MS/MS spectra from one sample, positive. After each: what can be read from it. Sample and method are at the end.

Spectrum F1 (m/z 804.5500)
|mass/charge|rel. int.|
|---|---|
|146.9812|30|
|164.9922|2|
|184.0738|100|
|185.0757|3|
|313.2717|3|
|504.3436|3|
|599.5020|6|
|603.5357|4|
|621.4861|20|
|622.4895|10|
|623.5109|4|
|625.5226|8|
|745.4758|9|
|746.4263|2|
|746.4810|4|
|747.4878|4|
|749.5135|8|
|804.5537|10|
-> Composition C44H80NNaO8P+; not identified further. Likely class: Glycerophospholipids. (p = 0.98). tR 8.1 min.
Annotated peaks: 146.9812: C2H5NaO4P+; 745.4758: C41H71NaO8P+; 804.5537: C44H80NNaO8P+ precursor

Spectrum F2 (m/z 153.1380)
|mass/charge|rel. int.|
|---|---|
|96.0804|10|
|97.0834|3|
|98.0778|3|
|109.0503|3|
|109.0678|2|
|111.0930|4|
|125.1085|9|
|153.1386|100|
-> Composition C9H17N2+; not identified further. (p = 1.00). tR 8.5 min.
Annotated peaks: 96.0804: C6H10N+; 111.0930: C6H11N2+; 125.1085: C7H13N2+; 153.1386: C9H17N2+ precursor

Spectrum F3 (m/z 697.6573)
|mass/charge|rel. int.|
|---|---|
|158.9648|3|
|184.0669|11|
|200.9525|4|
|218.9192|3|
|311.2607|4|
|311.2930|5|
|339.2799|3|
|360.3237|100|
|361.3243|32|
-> Composition C44H86N2NaO2+; not identified further. Another ion of the same compound would help confirm this. (p = 0.94). tR 8.3 min.
Annotated peaks: 311.2930: C20H39O2+

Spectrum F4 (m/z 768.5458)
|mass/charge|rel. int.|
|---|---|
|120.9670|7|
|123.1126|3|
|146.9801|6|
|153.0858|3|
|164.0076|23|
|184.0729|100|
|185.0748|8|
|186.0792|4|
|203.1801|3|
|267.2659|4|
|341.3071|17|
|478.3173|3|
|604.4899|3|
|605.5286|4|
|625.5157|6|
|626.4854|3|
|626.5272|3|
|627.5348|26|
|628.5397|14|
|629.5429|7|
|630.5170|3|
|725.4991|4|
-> Likely formula C43H78NO8P ([M+H]+, ion C43H79NO8P+). (p = 0.96). tR 7.4 min.
Annotated peaks: 120.9670: C2H2O4P+; 184.0729: C5H15NO4P+; 627.5348: C41H71O4+; 628.5397: C37H75NO4P+

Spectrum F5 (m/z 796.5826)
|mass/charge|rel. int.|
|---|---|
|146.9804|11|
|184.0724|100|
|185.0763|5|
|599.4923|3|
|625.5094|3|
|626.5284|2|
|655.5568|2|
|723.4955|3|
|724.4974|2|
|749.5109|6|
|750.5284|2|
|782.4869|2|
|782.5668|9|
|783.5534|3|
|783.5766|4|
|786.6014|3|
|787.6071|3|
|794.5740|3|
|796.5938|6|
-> Ion formula probably C45H83NO8P+. tR 8.4 min.
Annotated peaks: 184.0724: C5H15NO4P+; 782.5668: C44H81NO8P+

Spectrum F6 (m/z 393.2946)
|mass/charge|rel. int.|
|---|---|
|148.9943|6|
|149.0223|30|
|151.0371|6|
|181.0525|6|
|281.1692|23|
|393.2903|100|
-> Not annotated. tR 8.2 min.

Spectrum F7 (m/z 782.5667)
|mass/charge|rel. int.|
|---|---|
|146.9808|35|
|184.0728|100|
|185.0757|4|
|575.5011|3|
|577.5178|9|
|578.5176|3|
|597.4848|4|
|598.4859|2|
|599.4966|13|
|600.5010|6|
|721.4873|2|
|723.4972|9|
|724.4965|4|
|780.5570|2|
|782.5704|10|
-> Composition C42H82NNaO8P+; not identified further. (p = 0.97). tR 7.5 min.
Annotated peaks: 146.9808: C2H5NaO4P+; 723.4972: C39H73NaO8P+; 782.5704: C42H82NNaO8P+ precursor

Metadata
Source given for the study: animalia
Instrument: maXis
Preparation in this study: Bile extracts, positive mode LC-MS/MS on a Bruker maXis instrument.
Material: bile
Method: positive mode LC-MS/MS, maXis
Dataset: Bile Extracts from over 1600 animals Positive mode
